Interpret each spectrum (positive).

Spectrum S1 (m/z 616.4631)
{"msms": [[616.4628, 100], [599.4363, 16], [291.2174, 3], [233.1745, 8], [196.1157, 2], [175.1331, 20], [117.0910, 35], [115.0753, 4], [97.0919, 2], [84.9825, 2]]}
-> PPG (10), CC(O)COC(C)COC(C)COC(C)COC(C)COC(C)COC(C)COC(C)COC(C)COC(C)CO or a close isomer (C30H62O11, [M+NH4]+). Confidence 0.91. Observed at 2.4 min. Energy setting: 21.
Candidates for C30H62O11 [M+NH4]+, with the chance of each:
PPG (10), CC(O)COC(C)COC(C)COC(C)COC(C)COC(C)COC(C)COC(C)COC(C)COC(C)CO: 0.46
CC(O)COC(C)COC(C)COC(C)COC(C)COCC(C)OCC(C)OCC(C)OCC(C)OCC(C)O: 0.10
not listed: 0.44
Peak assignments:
616.4628 = precursor
599.4363 = C30H63O11+ (NH3 lost)
291.2174 = C15H31O5+
233.1745 = C12H25O4+
175.1331 = C9H19O3+
117.0910 = C6H13O2+
115.0753 = C6H11O2+

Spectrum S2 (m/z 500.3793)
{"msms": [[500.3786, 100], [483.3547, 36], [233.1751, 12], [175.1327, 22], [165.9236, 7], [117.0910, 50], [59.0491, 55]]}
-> PPG (8), CC(O)COC(C)COC(C)COC(C)COC(C)COC(C)COC(C)COC(C)CO; C24H50O9, [M+NH4]+. No standard was run. Confidence 0.93. Observed at 2.4 min. Energy setting: 21.
Candidates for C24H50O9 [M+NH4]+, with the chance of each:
PPG (8), CC(O)COC(C)COC(C)COC(C)COC(C)COC(C)COC(C)COC(C)CO: 0.93
not listed: 0.07
Peak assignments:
500.3786 = precursor
233.1751 = C12H25O4+
175.1327 = C9H19O3+
117.0910 = C6H13O2+
59.0491 = C3H7O+

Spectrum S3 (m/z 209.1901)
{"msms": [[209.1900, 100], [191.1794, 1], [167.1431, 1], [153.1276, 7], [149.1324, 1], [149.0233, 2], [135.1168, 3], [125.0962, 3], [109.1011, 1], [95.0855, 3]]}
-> Composition C14H25O+; not identified further. Confidence 1.00. Observed at 2.4 min. Energy setting: 21.
Peak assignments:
209.1900 = precursor
191.1794 = C14H23+ (H2O lost)
167.1431 = C11H19O+ (C3H6 lost)
153.1276 = C10H17O+ (C4H8 lost)
149.1324 = C11H17+ (C3H8O lost)
135.1168 = C10H15+ (C4H10O lost)
125.0962 = C8H13O+ (C6H12 lost)
109.1011 = C8H13+ (C6H12O lost)
95.0855 = C7H11+ (C7H14O lost)

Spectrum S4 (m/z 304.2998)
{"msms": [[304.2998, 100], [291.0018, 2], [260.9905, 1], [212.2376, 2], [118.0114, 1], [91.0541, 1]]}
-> Composition C21H38N+; not identified further. Confidence 1.00. Observed at 2.5 min. Energy setting: 21.
Peak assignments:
304.2998 = precursor
212.2376 = C14H30N+ (C7H8 lost)
91.0541 = C7H7+

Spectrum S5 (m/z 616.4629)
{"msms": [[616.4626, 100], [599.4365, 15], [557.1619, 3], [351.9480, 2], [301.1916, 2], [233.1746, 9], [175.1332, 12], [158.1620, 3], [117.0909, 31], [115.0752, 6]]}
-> PPG (10), CC(O)COC(C)COC(C)COC(C)COC(C)COC(C)COC(C)COC(C)COC(C)COC(C)CO or a close isomer (C30H62O11, [M+NH4]+). Confidence 0.91. Observed at 2.5 min. Energy setting: 21.
Candidates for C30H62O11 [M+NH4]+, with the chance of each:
PPG (10), CC(O)COC(C)COC(C)COC(C)COC(C)COC(C)COC(C)COC(C)COC(C)COC(C)CO: 0.46
CC(O)COC(C)COC(C)COC(C)COC(C)COCC(C)OCC(C)OCC(C)OCC(C)OCC(C)O: 0.10
not listed: 0.44
Peak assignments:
616.4626 = precursor
599.4365 = C30H63O11+ (NH3 lost)
233.1746 = C12H25O4+
175.1332 = C9H19O3+
117.0909 = C6H13O2+
115.0752 = C6H11O2+

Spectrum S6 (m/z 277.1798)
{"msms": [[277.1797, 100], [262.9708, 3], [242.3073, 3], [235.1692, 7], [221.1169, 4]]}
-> Composition C17H25O3+; not identified further. Confidence 0.96. Observed at 2.6 min. Energy setting: 21.
Peak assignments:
277.1797 = precursor
235.1692 = C15H23O2+ (C2H2O lost)
221.1169 = C13H17O3+ (C4H8 lost)

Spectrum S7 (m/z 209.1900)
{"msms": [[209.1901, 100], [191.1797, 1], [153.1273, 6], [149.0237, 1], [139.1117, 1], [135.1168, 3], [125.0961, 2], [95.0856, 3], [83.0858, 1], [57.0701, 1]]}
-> Composition C14H25O+; not identified further. Confidence 1.00. Observed at 2.6 min. Energy setting: 21.
Peak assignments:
209.1901 = precursor
191.1797 = C14H23+ (H2O lost)
153.1273 = C10H17O+ (C4H8 lost)
139.1117 = C9H15O+ (C5H10 lost)
135.1168 = C10H15+ (C4H10O lost)
125.0961 = C8H13O+ (C6H12 lost)
95.0856 = C7H11+ (C7H14O lost)
83.0858 = C6H11+ (C8H14O lost)
57.0701 = C4H9+ (C10H16O lost)

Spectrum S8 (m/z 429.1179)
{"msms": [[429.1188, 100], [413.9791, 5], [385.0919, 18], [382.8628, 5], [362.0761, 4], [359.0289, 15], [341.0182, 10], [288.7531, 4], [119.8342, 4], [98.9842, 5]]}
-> Unknown. Observed at 2.6 min. Energy setting: 21.

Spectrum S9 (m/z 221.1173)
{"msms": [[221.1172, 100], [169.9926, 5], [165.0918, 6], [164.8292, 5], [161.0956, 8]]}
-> Composition C13H17O3+; not identified further. Confidence 0.92. Observed at 2.7 min. Energy setting: 21.
Peak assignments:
221.1172 = precursor
165.0918 = C10H13O2+ (C3H4O lost)
161.0956 = C11H13O+ (C2H4O2 lost)

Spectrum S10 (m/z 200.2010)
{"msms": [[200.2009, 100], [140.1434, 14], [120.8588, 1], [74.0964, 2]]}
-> Composition C12H26NO+; not identified further. Confidence 0.98. Observed at 2.8 min. Energy setting: 21.
Peak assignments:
200.2009 = precursor
140.1434 = C9H18N+ (C3H8O lost)
74.0964 = C4H12N+ (C8H14O lost)

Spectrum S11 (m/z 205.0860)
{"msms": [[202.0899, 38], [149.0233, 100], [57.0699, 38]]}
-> Composition C12H13O3+; not identified further. Confidence 1.00. Observed at 2.8 min. Energy setting: 21.
Candidates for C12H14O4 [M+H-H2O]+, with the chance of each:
Monobutyl phthalate, CCCCOC(=O)c1ccccc1C(=O)O: 0.30
not listed: 0.70
Peak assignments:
149.0233 = C8H5O3+ (C4H8 lost)
57.0699 = C4H9+ (C8H4O3 lost)

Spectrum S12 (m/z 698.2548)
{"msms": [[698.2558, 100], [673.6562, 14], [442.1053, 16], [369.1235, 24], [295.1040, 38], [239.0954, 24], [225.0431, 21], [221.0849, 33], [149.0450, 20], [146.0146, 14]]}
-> No confident match or formula. Observed at 2.9 min. Energy setting: 21.

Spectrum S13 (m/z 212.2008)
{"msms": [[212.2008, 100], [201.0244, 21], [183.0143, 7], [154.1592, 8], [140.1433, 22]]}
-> Composition C13H26NO+; not identified further. Confidence 0.98. Observed at 2.9 min. Energy setting: 21.
Peak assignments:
212.2008 = precursor
154.1592 = C10H20N+ (C3H6O lost)
140.1433 = C9H18N+ (C4H8O lost)

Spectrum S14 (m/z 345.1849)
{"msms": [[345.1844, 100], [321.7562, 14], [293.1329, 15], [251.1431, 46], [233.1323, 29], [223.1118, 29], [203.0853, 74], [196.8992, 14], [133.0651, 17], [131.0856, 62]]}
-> Best ion formula, uncertain: C24H25O2+. Confidence 0.81. Observed at 3.0 min. Energy setting: 21.
Peak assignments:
345.1844 = precursor
293.1329 = C23H17+ (CH8O2 lost)
251.1431 = C18H19O+ (C6H6O lost)
233.1323 = C18H17+ (C6H8O2 lost)
223.1118 = C16H15O+ (C8H10O lost)
203.0853 = C16H11+ (C8H14O2 lost)
133.0651 = C9H9O+
131.0856 = C10H11+

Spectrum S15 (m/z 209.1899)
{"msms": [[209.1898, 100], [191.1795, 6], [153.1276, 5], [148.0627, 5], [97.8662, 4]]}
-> Composition C14H25O+; not identified further. Confidence 0.97. Observed at 3.0 min. Energy setting: 21.
Candidates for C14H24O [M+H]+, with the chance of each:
2-methyl-6-pentyl-2-propa-1,2-dienyloxane, C=C=CC1(C)CCCC(CCCCC)O1: 0.14
3,6,8-trimethyltricyclo[5.3.1.03,8]undecan-2-ol, CC1CCC2(C)C(O)C3CCC2(C)C1C3: 0.05
2-butan-2-yladamantan-2-ol, CCC(C)C1(O)C2CC3CC(C2)CC1C3: 0.04
not listed: 0.77
Peak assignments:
209.1898 = precursor
191.1795 = C14H23+ (H2O lost)
153.1276 = C10H17O+ (C4H8 lost)

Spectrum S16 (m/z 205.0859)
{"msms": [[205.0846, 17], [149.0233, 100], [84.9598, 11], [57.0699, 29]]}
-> Composition C12H13O3+; not identified further. Confidence 1.00. Observed at 3.0 min. Energy setting: 21.
Candidates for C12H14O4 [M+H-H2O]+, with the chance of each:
Monobutyl phthalate, CCCCOC(=O)c1ccccc1C(=O)O: 0.30
not listed: 0.70
Peak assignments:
205.0846 = precursor
149.0233 = C8H5O3+ (C4H8 lost)
57.0699 = C4H9+ (C8H4O3 lost)

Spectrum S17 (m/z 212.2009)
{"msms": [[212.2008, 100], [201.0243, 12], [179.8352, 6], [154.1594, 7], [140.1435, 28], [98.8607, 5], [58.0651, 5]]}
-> Composition C13H26NO+; not identified further. Confidence 0.98. Observed at 3.1 min. Energy setting: 21.
Peak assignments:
212.2008 = precursor
154.1594 = C10H20N+ (C3H6O lost)
140.1435 = C9H18N+ (C4H8O lost)
58.0651 = C3H8N+ (C10H18O lost)

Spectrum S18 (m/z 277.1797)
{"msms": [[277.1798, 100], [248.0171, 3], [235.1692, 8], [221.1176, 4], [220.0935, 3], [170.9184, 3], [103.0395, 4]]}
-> Composition C17H25O3+; not identified further. Confidence 0.93. Observed at 3.1 min. Energy setting: 21.
Peak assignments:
277.1798 = precursor
235.1692 = C15H23O2+ (C2H2O lost)
221.1176 = C13H17O3+ (C4H8 lost)
103.0395 = C4H7O3+ (C13H18 lost)

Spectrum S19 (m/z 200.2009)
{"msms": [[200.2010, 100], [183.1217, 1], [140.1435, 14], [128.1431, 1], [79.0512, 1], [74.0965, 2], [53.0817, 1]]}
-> Composition C12H26NO+; not identified further. Confidence 0.97. Observed at 3.3 min. Energy setting: 21.
Peak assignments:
200.2010 = precursor
140.1435 = C9H18N+ (C3H8O lost)
128.1431 = C8H18N+ (C4H8O lost)
74.0965 = C4H12N+ (C8H14O lost)

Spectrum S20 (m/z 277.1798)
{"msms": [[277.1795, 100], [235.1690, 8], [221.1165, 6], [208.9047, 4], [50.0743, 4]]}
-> Composition C17H25O3+; not identified further. Confidence 0.98. Observed at 3.3 min. Energy setting: 21.
Candidates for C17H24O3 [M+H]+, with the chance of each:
COc1cc(CC=C(C)C)c(O)c2c1CCC(C)(C)O2: 0.08
COc1c2c(cc3c1OC(C)(C)CC3)OC(C)(C)CC2: 0.04
not listed: 0.88
Peak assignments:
277.1795 = precursor
235.1690 = C15H23O2+ (C2H2O lost)
221.1165 = C13H17O3+ (C4H8 lost)

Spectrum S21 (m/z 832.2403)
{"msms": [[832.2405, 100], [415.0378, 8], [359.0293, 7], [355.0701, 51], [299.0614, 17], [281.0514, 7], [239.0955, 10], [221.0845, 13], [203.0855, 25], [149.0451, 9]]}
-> Not annotated. Observed at 3.4 min. Energy setting: 21.

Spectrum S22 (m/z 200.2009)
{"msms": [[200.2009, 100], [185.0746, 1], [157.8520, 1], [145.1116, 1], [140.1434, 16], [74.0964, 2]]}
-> Composition C12H26NO+; not identified further. Confidence 0.98. Observed at 3.4 min. Energy setting: 21.
Peak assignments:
200.2009 = precursor
140.1434 = C9H18N+ (C3H8O lost)
74.0964 = C4H12N+ (C8H14O lost)

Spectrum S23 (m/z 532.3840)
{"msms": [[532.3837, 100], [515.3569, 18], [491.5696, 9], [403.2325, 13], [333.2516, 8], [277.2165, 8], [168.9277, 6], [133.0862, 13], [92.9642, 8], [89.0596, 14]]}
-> Composition C28H54NO8+; not identified further. Class: Benzene and substituted derivatives. Confidence 0.99. Observed at 3.4 min. Energy setting: 21.
Peak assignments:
532.3837 = precursor
515.3569 = C28H51O8+ (NH3 lost)
403.2325 = C20H35O8+ (C8H19N lost)
277.2165 = C18H29O2+

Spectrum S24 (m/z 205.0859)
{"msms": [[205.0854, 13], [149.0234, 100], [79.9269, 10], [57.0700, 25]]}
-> Composition C12H13O3+; not identified further. Confidence 1.00. Observed at 3.5 min. Energy setting: 21.
Candidates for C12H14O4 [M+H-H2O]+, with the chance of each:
Monobutyl phthalate, CCCCOC(=O)c1ccccc1C(=O)O: 0.30
not listed: 0.70
Peak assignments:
205.0854 = precursor
149.0234 = C8H5O3+ (C4H8 lost)
57.0700 = C4H9+ (C8H4O3 lost)

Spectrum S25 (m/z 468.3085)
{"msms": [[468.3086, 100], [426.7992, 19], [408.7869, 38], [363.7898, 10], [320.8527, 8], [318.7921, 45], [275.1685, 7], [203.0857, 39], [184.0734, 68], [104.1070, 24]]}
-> LPC 14:0, C22H46NO7P, [M+H]+; lysophosphatidylcholine by its class-specific fragments. Observed at 3.5 min. Energy setting: 21.
Peak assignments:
468.3086 = precursor
184.0734 = C5H15NO4P+
104.1070 = C5H14NO+

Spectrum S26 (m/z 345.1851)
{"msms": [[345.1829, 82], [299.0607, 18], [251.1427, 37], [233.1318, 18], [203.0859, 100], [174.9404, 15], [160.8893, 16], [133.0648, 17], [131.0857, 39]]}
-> Best ion formula, uncertain: C24H25O2+. Confidence 0.81. Observed at 3.6 min. Energy setting: 21.
Peak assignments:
345.1829 = precursor
251.1427 = C18H19O+ (C6H6O lost)
233.1318 = C18H17+ (C6H8O2 lost)
203.0859 = C16H11+ (C8H14O2 lost)
133.0648 = C9H9O+
131.0857 = C10H11+

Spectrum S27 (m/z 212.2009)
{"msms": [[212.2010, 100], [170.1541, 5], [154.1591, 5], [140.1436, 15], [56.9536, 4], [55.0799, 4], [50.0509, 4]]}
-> C13H26NO+; most likely C13H25NO as [M+H]+. No structure assigned. Confidence 0.96. Observed at 3.8 min. Energy setting: 21.
Peak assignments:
212.2010 = precursor
170.1541 = C10H20NO+ (C3H6 lost)
154.1591 = C10H20N+ (C3H6O lost)
140.1436 = C9H18N+ (C4H8O lost)

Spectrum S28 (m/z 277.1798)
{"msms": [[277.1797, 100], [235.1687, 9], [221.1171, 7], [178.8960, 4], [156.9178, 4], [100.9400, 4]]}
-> Composition C17H25O3+; not identified further. Confidence 0.95. Observed at 3.9 min. Energy setting: 21.
Candidates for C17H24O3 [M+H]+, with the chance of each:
COc1c2c(cc3c1OC(C)(C)CC3)OC(C)(C)CC2: 0.08
COc1cc(CC=C(C)C)c(O)c2c1CCC(C)(C)O2: 0.04
CCCCC(=O)c1c(O)cc(O)c(CC=C(C)C)c1C: 0.03
not listed: 0.85
Peak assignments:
277.1797 = precursor
235.1687 = C15H23O2+ (C2H2O lost)
221.1171 = C13H17O3+ (C4H8 lost)

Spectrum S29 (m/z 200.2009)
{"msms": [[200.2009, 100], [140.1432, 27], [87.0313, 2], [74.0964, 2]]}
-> Composition C12H26NO+; not identified further. Confidence 0.98. Observed at 3.9 min. Energy setting: 21.
Peak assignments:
200.2009 = precursor
140.1432 = C9H18N+ (C3H8O lost)
74.0964 = C4H12N+ (C8H14O lost)

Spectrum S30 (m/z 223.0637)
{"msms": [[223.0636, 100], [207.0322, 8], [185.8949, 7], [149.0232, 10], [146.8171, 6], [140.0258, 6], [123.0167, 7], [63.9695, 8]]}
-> Not annotated. Observed at 4.0 min. Energy setting: 21.

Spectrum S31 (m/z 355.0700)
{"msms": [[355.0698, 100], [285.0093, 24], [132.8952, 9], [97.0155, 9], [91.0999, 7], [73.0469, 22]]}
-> Unknown. Observed at 4.0 min. Energy setting: 21.

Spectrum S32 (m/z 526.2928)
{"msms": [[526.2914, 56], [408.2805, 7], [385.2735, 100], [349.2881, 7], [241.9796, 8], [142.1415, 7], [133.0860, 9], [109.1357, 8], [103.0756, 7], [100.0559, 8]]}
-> Lipid: LPE 22:6 (C27H44NO7P, [M+H]+). Observed at 4.1 min. Energy setting: 21.
Peak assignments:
526.2914 = precursor
385.2735 = C25H37O3+ (C2H8NO4P lost)
349.2881 = C26H37+ (CH8NO7P lost)
103.0756 = C5H11O2+

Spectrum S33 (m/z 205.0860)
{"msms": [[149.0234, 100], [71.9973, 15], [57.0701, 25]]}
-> Composition C12H13O3+; not identified further. Confidence 0.92. Observed at 4.1 min. Energy setting: 21.
Candidates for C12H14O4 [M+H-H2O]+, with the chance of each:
Monobutyl phthalate, CCCCOC(=O)c1ccccc1C(=O)O: 0.30
not listed: 0.70
Peak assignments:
149.0234 = C8H5O3+ (C4H8 lost)
57.0701 = C4H9+ (C8H4O3 lost)

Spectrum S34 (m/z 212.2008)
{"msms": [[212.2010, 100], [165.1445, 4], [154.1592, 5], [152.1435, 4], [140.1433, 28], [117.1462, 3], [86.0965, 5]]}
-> Composition C13H26NO+; not identified further. Confidence 0.99. Observed at 4.2 min. Energy setting: 21.
Peak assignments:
212.2010 = precursor
154.1592 = C10H20N+ (C3H6O lost)
152.1435 = C10H18N+ (C3H8O lost)
140.1433 = C9H18N+ (C4H8O lost)
86.0965 = C5H12N+ (C8H14O lost)

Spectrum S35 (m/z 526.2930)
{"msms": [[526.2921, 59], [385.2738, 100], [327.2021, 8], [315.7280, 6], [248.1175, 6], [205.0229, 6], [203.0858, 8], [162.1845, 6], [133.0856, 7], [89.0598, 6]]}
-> Lipid: LPE 22:6 (C27H44NO7P, [M+H]+). Observed at 4.3 min. Energy setting: 21.
Peak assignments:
526.2921 = precursor
385.2738 = C25H37O3+ (C2H8NO4P lost)
203.0858 = C16H11+

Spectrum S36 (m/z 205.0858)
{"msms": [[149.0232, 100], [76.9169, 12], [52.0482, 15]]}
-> Composition C12H13O3+; not identified further. Confidence 0.92. Observed at 4.3 min. Energy setting: 21.
Candidates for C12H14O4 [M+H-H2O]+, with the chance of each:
Monobutyl phthalate, CCCCOC(=O)c1ccccc1C(=O)O: 0.10
not listed: 0.90
Peak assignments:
149.0232 = C8H5O3+ (C4H8 lost)

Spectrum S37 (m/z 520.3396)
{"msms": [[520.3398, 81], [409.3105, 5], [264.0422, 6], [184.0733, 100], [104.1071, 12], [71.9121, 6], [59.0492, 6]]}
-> Fragments are those of a lysophosphatidylcholine. Mass fits LPC 18:2, C26H50NO7P, as [M+H]+. Observed at 4.3 min. Energy setting: 21.
Peak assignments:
520.3398 = precursor
184.0733 = C5H15NO4P+
104.1071 = C5H14NO+
59.0492 = C3H7O+

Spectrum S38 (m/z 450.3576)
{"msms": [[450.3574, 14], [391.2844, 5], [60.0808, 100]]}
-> Composition C27H48NO4+; not identified further. Confidence 0.97. Observed at 4.3 min. Energy setting: 21.
Peak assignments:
450.3574 = precursor
391.2844 = C24H39O4+ (C3H9N lost)
60.0808 = C3H10N+

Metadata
Source: Homo sapiens; human cytomegalovirus
Mass spectrometer: Thermo Orbitrap Exploris 240
This injection: strain: primary human foreskin fibroblasts (HFF); time: 72 hours post infection; material: cultured primary fibroblast cells; treatment: HCMV infection with vehicle (water); method: positive mode, reversed phase C18; chromatography: Reversed phase; Phenomenex Kinetex C18 (100 x 2.1mm,2.6um)
Study: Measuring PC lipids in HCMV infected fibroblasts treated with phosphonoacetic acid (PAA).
